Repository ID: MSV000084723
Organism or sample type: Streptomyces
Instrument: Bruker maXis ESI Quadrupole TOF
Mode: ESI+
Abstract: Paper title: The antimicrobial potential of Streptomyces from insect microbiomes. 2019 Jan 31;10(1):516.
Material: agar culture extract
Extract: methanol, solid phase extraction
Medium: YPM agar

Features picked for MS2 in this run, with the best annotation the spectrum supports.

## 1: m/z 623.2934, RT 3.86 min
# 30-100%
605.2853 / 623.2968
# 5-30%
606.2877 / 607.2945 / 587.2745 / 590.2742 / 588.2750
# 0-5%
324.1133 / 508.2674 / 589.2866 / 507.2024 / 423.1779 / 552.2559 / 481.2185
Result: Ion C35H41F2N2O6+; neutral C35H40F2N2O6, RDBE 16; structure open.
Fragment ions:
m/z 623.2968 C35H41F2N2O6+ (precursor)
m/z 605.2853 C35H39F2N2O5+ (H2O lost)
m/z 587.2745 C35H37F2N2O4+ (2 H2O lost)

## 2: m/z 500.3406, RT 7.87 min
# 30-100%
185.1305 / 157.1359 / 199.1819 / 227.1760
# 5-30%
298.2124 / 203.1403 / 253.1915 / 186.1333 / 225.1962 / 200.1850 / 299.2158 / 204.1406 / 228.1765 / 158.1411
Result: C24H46N5O6+; most likely C24H45N5O6 as [M+H]+. No structure assigned.
Fragment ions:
m/z 253.1915 C14H25N2O2+
m/z 227.1760 C12H23N2O2+
m/z 225.1962 C13H25N2O+
m/z 204.1406 C13H18NO+
m/z 203.1403 C9H19N2O3+
m/z 199.1819 C11H23N2O+
m/z 185.1305 C9H17N2O2+
m/z 157.1359 C8H17N2O+

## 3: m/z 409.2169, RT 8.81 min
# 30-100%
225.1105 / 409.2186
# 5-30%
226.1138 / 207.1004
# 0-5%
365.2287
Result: C20H34NaO7+; most likely C20H34O7 as [M+Na]+. No structure assigned. Class: Carboxylic acids and derivatives.
Structure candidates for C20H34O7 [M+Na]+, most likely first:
CC(O)CC1CCC(C(C)C(=O)OC(C)CC2CCC(C(C)C(=O)O)O2)O1 (21%)
other (79%)
Fragment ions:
m/z 409.2186 C20H34NaO7+ (precursor)
m/z 365.2287 C19H34NaO5+ (CO2 lost)

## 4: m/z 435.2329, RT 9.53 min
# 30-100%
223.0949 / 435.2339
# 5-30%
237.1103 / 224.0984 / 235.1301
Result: C22H36NaO7+; most likely C22H36O7 as [M+Na]+. No structure assigned.
Structure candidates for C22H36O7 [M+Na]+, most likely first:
CCC(CC1CCC(C(C)C(=O)OC)O1)OC(=O)C(C)C1CCC(CC(C)=O)O1 (in silico) (17%)
other (83%)
Fragment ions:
m/z 435.2339 C22H36NaO7+ (precursor)
m/z 235.1301 C12H20NaO3+

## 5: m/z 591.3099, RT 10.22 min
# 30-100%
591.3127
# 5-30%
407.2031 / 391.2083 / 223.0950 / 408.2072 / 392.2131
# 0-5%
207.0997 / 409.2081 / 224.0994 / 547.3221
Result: C30H48NaO10+; most likely C30H48O10 as [M+Na]+. No structure assigned. Class: Macrolides and analogues.
Structure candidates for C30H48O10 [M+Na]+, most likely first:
CC1CC2CC(O)C(O2)C(C)C(=O)OC(C)CC2CCC(O2)C(C)C(=O)OC(C)CC2CCC(O2)C(C)C(=O)O1 (in silico) (5%)
CC1CC2OC(CC2O)C(C)C(=O)OC(C)CC2CCC(O2)C(C)C(=O)OC(C)CC2CCC(O2)C(C)C(=O)O1 (in silico) (5%)
CC1CC2CCC(O2)C(CO)C(=O)OC(C)CC2CCC(O2)C(C)C(=O)OC(C)CC2CCC(O2)C(C)C(=O)O1 (in silico) (3%)
other (87%)
Fragment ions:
m/z 591.3127 C30H48NaO10+ (precursor)
m/z 547.3221 C29H48NaO8+ (CO2 lost)

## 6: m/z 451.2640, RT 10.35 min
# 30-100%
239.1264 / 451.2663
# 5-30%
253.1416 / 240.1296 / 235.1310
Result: C23H40NaO7+; most likely C23H40O7 as [M+Na]+. No structure assigned. Class: Carboxylic acids and derivatives.
Structure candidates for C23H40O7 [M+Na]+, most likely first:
CCOC(=O)C(C)C1CCC(CC(C)OC(=O)C(C)C2CCC(CC(O)CC)O2)O1 (in silico) (7%)
CCC(O)CC1CCC(C(C)C(=O)OC(CC)CC2CCC(C(C)C(=O)OC)O2)O1 (in silico) (3%)
CCC(CC1CCC(C(C)C(=O)O)O1)OC(=O)C(C)C1CCC(CC(O)C(C)C)O1 (in silico) (3%)
other (87%)

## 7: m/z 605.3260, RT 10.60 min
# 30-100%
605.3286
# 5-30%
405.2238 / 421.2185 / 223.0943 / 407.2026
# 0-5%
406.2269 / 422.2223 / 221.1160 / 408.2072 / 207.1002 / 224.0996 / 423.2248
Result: C31H50NaO10+; most likely C31H50O10 as [M+Na]+. No structure assigned.
Fragment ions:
m/z 605.3286 C31H50NaO10+ (precursor)
m/z 407.2026 C20H32NaO7+ (C11H18O3 lost)
m/z 223.0943 C10H16NaO4+

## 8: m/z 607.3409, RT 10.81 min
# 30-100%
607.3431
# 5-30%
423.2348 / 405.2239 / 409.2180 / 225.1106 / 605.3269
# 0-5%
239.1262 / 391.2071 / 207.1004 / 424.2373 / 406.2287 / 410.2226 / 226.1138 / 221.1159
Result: C31H52NaO10+; most likely C31H52O10 as [M+Na]+. No structure assigned.
Structure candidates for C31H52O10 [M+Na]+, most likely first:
CCC(O)CC1CCC(C(C)C(=O)OC(C)CC2CCC(C(C)C(=O)OC(C)CC3CCC(C(C)C(=O)O)O3)O2)O1 (22%)
CCC(CC1CCC(C(C)C(=O)O)O1)OC(=O)C(C)C1CCC(CC(C)OC(=O)C(C)C2CCC(CC(C)O)O2)O1 (in silico) (7%)
other (71%)
Fragment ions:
m/z 607.3431 C31H52NaO10+ (precursor)
m/z 409.2180 C20H34NaO7+ (C11H18O3 lost)
m/z 391.2071 C20H32NaO6+

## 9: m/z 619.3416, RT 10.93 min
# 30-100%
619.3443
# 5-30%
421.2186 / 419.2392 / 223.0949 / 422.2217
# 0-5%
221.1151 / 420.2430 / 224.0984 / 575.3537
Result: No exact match. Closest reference: ADC toxin 1, CCC1CC2CCC(O2)C(C)C(=O)OC(CC)CC2CCC(O2)C(C)C(=O)OC(C)CC2CCC(O2)C(C)C(=O)O1 ([M+Na]+ 603.3504), shifted by +15.9949 (+O). Ion C32H52NaO10+, neutral C32H52O10. The link is tentative.
Fragment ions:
m/z 619.3443 C32H52NaO10+ (precursor)
m/z 575.3537 C31H52NaO8+ (CO2 lost)
m/z 221.1151 C11H18NaO3+

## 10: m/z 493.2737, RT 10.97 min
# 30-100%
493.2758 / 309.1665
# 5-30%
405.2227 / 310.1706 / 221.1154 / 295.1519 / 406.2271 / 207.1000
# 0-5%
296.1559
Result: C25H42NaO8+; most likely C25H42O8 as [M+Na]+. No structure assigned.
Fragment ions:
m/z 493.2758 C25H42NaO8+ (precursor)
m/z 405.2227 C21H34NaO6+ (C4H8O2 lost)
m/z 309.1665 C15H26NaO5+ (C10H16O3 lost)

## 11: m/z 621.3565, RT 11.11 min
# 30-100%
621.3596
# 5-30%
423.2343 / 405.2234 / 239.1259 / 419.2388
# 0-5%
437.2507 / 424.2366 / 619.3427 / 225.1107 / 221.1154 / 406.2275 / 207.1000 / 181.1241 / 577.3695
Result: C32H54NaO10+; most likely C32H54O10 as [M+Na]+. No structure assigned.
Fragment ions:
m/z 621.3596 C32H54NaO10+ (precursor)
m/z 577.3695 C31H54NaO8+ (CO2 lost)
m/z 419.2388 C22H36NaO6+
m/z 405.2234 C21H34NaO6+
m/z 181.1241 C11H17O2+

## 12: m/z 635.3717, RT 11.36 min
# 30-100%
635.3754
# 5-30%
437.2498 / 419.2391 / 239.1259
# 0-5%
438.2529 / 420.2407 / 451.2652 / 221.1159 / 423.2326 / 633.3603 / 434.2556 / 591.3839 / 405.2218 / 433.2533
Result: Not annotated.

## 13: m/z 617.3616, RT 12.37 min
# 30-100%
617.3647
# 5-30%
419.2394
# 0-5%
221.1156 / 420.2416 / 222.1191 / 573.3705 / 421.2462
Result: C33H54NaO9+; most likely C33H54O9 as [M+Na]+. No structure assigned. Class: Macrolides and analogues.
Structure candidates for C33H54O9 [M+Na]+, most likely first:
CCC1CC2CCC(O2)C(C)C(=O)OC(CC)CC2CCC(O2)C(C)C(=O)OC(CC)CC2CCC(O2)C(C)C(=O)O1 (in silico) (13%)
other (87%)
